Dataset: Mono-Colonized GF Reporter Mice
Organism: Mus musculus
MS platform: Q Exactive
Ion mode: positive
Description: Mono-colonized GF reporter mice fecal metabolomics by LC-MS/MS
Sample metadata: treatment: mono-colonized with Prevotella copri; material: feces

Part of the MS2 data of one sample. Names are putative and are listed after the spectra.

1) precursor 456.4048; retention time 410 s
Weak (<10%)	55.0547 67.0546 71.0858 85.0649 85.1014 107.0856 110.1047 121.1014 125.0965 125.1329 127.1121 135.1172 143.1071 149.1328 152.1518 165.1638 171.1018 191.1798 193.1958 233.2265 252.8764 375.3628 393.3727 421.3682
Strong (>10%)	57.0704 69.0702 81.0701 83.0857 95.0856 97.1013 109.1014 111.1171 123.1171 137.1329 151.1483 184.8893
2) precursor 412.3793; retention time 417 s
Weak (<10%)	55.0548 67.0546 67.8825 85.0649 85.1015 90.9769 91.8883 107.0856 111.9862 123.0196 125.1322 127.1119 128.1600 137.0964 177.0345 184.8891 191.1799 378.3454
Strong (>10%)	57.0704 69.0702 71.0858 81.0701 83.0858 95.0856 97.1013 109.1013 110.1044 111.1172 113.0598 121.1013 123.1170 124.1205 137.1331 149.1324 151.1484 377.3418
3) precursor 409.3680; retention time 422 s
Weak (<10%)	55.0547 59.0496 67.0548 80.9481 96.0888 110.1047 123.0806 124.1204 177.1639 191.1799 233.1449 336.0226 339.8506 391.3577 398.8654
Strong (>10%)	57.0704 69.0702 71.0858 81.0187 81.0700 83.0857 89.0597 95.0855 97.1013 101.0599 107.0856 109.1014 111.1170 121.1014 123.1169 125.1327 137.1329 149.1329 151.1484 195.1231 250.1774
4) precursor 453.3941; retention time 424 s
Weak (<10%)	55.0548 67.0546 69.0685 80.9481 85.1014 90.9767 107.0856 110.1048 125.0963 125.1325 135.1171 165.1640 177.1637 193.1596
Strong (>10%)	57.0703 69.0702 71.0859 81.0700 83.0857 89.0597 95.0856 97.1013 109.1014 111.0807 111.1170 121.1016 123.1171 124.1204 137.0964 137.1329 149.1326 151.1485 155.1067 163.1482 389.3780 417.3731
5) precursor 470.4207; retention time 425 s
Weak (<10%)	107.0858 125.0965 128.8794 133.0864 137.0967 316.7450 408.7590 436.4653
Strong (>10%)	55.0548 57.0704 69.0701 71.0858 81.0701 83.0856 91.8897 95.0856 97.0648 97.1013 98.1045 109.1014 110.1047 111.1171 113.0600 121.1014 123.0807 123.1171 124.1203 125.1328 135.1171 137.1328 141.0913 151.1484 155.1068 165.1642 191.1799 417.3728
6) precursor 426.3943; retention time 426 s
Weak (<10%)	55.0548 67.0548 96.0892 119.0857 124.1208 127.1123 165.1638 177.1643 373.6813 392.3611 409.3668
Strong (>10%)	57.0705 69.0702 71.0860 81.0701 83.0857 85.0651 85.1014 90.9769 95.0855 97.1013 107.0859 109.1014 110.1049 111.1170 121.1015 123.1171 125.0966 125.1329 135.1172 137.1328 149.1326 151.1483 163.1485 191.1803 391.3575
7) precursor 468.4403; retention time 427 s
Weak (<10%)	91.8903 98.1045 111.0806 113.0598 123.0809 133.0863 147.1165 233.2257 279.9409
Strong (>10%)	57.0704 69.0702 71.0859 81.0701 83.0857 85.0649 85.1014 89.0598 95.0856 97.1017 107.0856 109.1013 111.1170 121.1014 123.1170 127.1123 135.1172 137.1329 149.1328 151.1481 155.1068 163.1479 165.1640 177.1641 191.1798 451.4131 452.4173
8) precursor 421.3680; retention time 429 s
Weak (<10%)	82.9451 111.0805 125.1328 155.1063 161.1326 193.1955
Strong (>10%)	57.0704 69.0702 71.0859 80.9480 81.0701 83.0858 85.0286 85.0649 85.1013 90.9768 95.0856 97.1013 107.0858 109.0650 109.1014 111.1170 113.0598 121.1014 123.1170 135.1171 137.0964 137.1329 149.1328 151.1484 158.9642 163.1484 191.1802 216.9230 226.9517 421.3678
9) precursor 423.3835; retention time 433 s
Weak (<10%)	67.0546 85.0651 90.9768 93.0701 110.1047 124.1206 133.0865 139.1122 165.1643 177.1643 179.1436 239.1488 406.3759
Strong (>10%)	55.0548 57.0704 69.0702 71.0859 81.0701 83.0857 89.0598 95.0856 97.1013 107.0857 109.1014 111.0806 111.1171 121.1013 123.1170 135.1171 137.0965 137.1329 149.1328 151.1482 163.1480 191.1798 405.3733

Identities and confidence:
1 (456.4048): Likely formula C27H50O4 ([M+NH4]+, ion C27H54NO4+).
Peak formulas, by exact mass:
55.0547 C4H7+
57.0704 C4H9+
67.0546 C5H7+
69.0702 C5H9+
71.0858 C5H11+
81.0701 C6H9+
83.0857 C6H11+
85.0649 C5H9O+
85.1014 C6H13+
95.0856 C7H11+
97.1013 C7H13+
107.0856 C8H11+
109.1014 C8H13+
111.1171 C8H15+
123.1171 C9H15+
125.1329 C9H17+
127.1121 C8H15O+
135.1172 C10H15+
137.1329 C10H17+
143.1071 C8H15O2+
149.1328 C11H17+
151.1483 C11H19+
165.1638 C12H21+
171.1018 C9H15O3+
191.1798 C14H23+
193.1958 C14H25+
233.2265 C17H29+
375.3628 C26H47O+
393.3727 C26H49O2+
421.3682 C27H49O3+
2 (412.3793): Best formula C25H49NO3 as [M+H]+; not identified further.
Peak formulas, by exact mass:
55.0548 C4H7+
57.0704 C4H9+
67.0546 C5H7+
69.0702 C5H9+
71.0858 C5H11+
81.0701 C6H9+
83.0858 C6H11+
85.0649 C5H9O+
85.1015 C6H13+
95.0856 C7H11+
97.1013 C7H13+
107.0856 C8H11+
109.1013 C8H13+
111.1172 C8H15+
113.0598 C6H9O2+
123.1170 C9H15+
125.1322 C9H17+
127.1119 C8H15O+
137.1331 C10H17+
149.1324 C11H17+
151.1484 C11H19+
191.1799 C14H23+
377.3418 C25H45O2+
3 (409.3680): Likely formula C26H48O3 ([M+H]+, ion C26H49O3+).
Possible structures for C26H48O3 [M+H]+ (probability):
CCC(C)CC(=O)OCCC(C)CCC1C(C)(O)CCC2C(C)(C)CCCC21C: 0.15
something else: 0.85
Peak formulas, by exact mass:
55.0547 C4H7+
57.0704 C4H9+
59.0496 C3H7O+
67.0548 C5H7+
69.0702 C5H9+
71.0858 C5H11+
81.0700 C6H9+
83.0857 C6H11+
95.0855 C7H11+
97.1013 C7H13+
101.0599 C5H9O2+
107.0856 C8H11+
109.1014 C8H13+
111.1170 C8H15+
123.1169 C9H15+
125.1327 C9H17+
137.1329 C10H17+
149.1329 C11H17+
151.1484 C11H19+
177.1639 C13H21+
191.1799 C14H23+
391.3577 C26H47O2+
4 (453.3941): Likely formula C28H52O4 ([M+H]+, ion C28H53O4+).
Peak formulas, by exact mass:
55.0548 C4H7+
57.0703 C4H9+
67.0546 C5H7+
69.0702 C5H9+
71.0859 C5H11+
81.0700 C6H9+
83.0857 C6H11+
85.1014 C6H13+
95.0856 C7H11+
97.1013 C7H13+
107.0856 C8H11+
109.1014 C8H13+
111.0807 C7H11O+
111.1170 C8H15+
123.1171 C9H15+
125.1325 C9H17+
135.1171 C10H15+
137.1329 C10H17+
149.1326 C11H17+
151.1485 C11H19+
155.1067 C9H15O2+
163.1482 C12H19+
165.1640 C12H21+
177.1637 C13H21+
193.1596 C13H21O+
389.3780 C27H49O+
417.3731 C28H49O2+
5 (470.4207): Tentative composition C28H56NO4+.
Peak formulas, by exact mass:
55.0548 C4H7+
57.0704 C4H9+
69.0701 C5H9+
71.0858 C5H11+
81.0701 C6H9+
83.0856 C6H11+
95.0856 C7H11+
97.0648 C6H9O+
97.1013 C7H13+
107.0858 C8H11+
109.1014 C8H13+
111.1171 C8H15+
113.0600 C6H9O2+
123.1171 C9H15+
125.1328 C9H17+
135.1171 C10H15+
137.1328 C10H17+
141.0913 C8H13O2+
151.1484 C11H19+
155.1068 C9H15O2+
165.1642 C12H21+
191.1799 C14H23+
417.3728 C28H49O2+
6 (426.3943): Likely formula C26H48O3 ([M+NH4]+, ion C26H52NO3+).
Peak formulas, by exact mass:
55.0548 C4H7+
57.0705 C4H9+
67.0548 C5H7+
69.0702 C5H9+
71.0860 C5H11+
81.0701 C6H9+
83.0857 C6H11+
85.0651 C5H9O+
85.1014 C6H13+
95.0855 C7H11+
97.1013 C7H13+
107.0859 C8H11+
109.1014 C8H13+
111.1170 C8H15+
119.0857 C9H11+
123.1171 C9H15+
125.1329 C9H17+
127.1123 C8H15O+
135.1172 C10H15+
137.1328 C10H17+
149.1326 C11H17+
151.1483 C11H19+
163.1485 C12H19+
165.1638 C12H21+
177.1643 C13H21+
191.1803 C14H23+
391.3575 C26H47O2+
409.3668 C26H49O3+
7 (468.4403): Likely formula C29H54O3 ([M+NH4]+, ion C29H58NO3+).
Peak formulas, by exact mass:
57.0704 C4H9+
69.0702 C5H9+
71.0859 C5H11+
81.0701 C6H9+
83.0857 C6H11+
85.0649 C5H9O+
85.1014 C6H13+
95.0856 C7H11+
97.1017 C7H13+
107.0856 C8H11+
109.1013 C8H13+
111.0806 C7H11O+
111.1170 C8H15+
113.0598 C6H9O2+
123.1170 C9H15+
127.1123 C8H15O+
135.1172 C10H15+
137.1329 C10H17+
147.1165 C11H15+
149.1328 C11H17+
151.1481 C11H19+
155.1068 C9H15O2+
163.1479 C12H19+
165.1640 C12H21+
177.1641 C13H21+
191.1798 C14H23+
8 (421.3680): The ion is C27H49O3+.
Peak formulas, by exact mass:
57.0704 C4H9+
69.0702 C5H9+
71.0859 C5H11+
81.0701 C6H9+
83.0858 C6H11+
85.0286 C4H5O2+
85.0649 C5H9O+
85.1013 C6H13+
95.0856 C7H11+
97.1013 C7H13+
107.0858 C8H11+
109.0650 C7H9O+
109.1014 C8H13+
111.0805 C7H11O+
111.1170 C8H15+
113.0598 C6H9O2+
123.1170 C9H15+
125.1328 C9H17+
135.1171 C10H15+
137.1329 C10H17+
149.1328 C11H17+
151.1484 C11H19+
155.1063 C9H15O2+
161.1326 C12H17+
163.1484 C12H19+
191.1802 C14H23+
193.1955 C14H25+
421.3678 C27H49O3+ precursor
9 (423.3835): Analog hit: MG 18:1 | [M+H-H2O]+ | delta +84.0939 | +C6H12. 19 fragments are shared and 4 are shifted. That gives C27H51O3+. The formula is firmer than the structure.
Peak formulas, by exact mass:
55.0548 C4H7+
57.0704 C4H9+
67.0546 C5H7+
69.0702 C5H9+
71.0859 C5H11+
81.0701 C6H9+
83.0857 C6H11+
85.0651 C5H9O+
93.0701 C7H9+
95.0856 C7H11+
97.1013 C7H13+
107.0857 C8H11+
109.1014 C8H13+
111.0806 C7H11O+
111.1171 C8H15+
123.1170 C9H15+
135.1171 C10H15+
137.1329 C10H17+
149.1328 C11H17+
151.1482 C11H19+
163.1480 C12H19+
165.1643 C12H21+
177.1643 C13H21+
191.1798 C14H23+
405.3733 C27H49O2+
